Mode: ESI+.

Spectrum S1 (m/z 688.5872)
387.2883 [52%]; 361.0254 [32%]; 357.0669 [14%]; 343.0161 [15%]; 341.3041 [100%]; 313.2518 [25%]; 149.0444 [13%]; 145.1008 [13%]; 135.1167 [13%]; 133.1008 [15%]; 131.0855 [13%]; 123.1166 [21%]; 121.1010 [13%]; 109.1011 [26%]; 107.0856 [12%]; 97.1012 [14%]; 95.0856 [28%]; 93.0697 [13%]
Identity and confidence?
[M+NH4]+ of DG 18:0_22:5, C43H74O5 (rule-based lipid annotation). RT = 3700 s.
Peak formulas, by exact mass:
- 387.2883: C25H39O3+
- 341.3041: C21H41O3+
- 313.2518: C22H33O+
- 149.0444: C5H9O5+
- 145.1008: C11H13+
- 135.1167: C10H15+
- 133.1008: C10H13+
- 131.0855: C10H11+
- 123.1166: C9H15+
- 121.1010: C9H13+
- 109.1011: C8H13+
- 107.0856: C8H11+
- 97.1012: C7H13+
- 95.0856: C7H11+
- 93.0697: C7H9+

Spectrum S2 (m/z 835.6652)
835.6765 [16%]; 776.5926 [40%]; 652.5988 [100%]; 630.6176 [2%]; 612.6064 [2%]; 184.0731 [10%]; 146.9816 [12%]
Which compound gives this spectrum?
Likely formula C47H93N2O6P ([M+Na]+, ion C47H93N2NaO6P+). Confidence 0.96. RT = 3723 s.
Peak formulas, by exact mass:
- 776.5926: C44H84NNaO6P+
- 146.9816: C2H5NaO4P+

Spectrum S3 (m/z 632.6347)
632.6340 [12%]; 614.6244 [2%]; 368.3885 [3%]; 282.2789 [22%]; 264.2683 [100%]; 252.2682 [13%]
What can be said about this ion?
Cer 18:1;O2/24:0, C42H83NO3, [M+H-H2O]+; ceramide by its class-specific fragments. RT = 3733 s.
Peak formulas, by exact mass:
- 632.6340: C42H82NO2+ precursor
- 282.2789: C18H36NO+
- 264.2683: C18H34N+
- 252.2682: C17H34N+

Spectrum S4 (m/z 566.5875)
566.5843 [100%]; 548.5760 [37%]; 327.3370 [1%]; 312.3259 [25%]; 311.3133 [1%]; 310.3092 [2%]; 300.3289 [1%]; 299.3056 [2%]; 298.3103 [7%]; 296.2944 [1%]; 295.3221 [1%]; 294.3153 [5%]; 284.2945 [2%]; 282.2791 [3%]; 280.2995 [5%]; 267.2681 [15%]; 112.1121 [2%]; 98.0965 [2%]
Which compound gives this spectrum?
Likely formula C37H75NO2 ([M+H]+, ion C37H76NO2+). Confidence 0.91. RT = 3740 s.
Peak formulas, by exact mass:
- 566.5843: C37H76NO2+ precursor
- 548.5760: C37H74NO+
- 312.3259: C20H42NO+
- 310.3092: C20H40NO+
- 298.3103: C19H40NO+
- 294.3153: C20H40N+
- 284.2945: C18H38NO+
- 282.2791: C18H36NO+
- 280.2995: C19H38N+
- 267.2681: C18H35O+
- 112.1121: C7H14N+
- 98.0965: C6H12N+

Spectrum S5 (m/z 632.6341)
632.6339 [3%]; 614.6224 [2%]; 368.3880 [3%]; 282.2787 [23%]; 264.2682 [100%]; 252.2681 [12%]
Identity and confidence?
Fragments are those of a ceramide. Mass fits Cer 18:1;O2/24:0, C42H83NO3, as [M+H-H2O]+. RT = 3795 s.
Peak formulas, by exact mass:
- 632.6339: C42H82NO2+ precursor
- 282.2787: C18H36NO+
- 264.2682: C18H34N+
- 252.2681: C17H34N+

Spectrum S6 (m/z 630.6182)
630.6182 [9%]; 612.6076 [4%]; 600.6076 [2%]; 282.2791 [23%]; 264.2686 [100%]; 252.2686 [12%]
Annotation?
Level 3: Cer 18:1;O2/24:1 | C42H81NO3 | [M+H-H2O]+. RT = 3805 s.
Peak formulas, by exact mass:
- 630.6182: C42H80NO2+ precursor
- 612.6076: C42H78NO+
- 282.2791: C18H36NO+
- 264.2686: C18H34N+
- 252.2686: C17H34N+

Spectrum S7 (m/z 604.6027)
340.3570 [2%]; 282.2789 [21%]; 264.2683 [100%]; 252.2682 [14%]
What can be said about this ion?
[M+H-H2O]+ of Cer 18:1;O2/22:0, C40H79NO3 (rule-based lipid annotation). RT = 3806 s.
Peak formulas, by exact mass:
- 282.2789: C18H36NO+
- 264.2683: C18H34N+
- 252.2682: C17H34N+

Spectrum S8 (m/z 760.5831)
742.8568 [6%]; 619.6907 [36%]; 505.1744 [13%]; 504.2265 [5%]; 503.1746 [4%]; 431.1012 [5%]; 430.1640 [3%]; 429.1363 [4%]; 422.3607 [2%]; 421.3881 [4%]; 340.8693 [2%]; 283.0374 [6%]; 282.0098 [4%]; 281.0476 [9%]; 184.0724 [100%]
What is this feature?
Lipid: PC 34:1 (C42H82NO8P, [M+H]+). RT = 3807 s.
Peak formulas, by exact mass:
- 184.0724: C5H15NO4P+

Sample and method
Source: Homo sapiens
MS platform: LTQ Orbitrap Velos
Study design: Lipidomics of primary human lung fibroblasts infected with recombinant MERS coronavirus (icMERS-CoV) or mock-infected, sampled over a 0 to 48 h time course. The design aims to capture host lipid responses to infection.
Material: primary lung fibroblasts
Time: 48 h
Treatment: icMERS-CoV infection
Method: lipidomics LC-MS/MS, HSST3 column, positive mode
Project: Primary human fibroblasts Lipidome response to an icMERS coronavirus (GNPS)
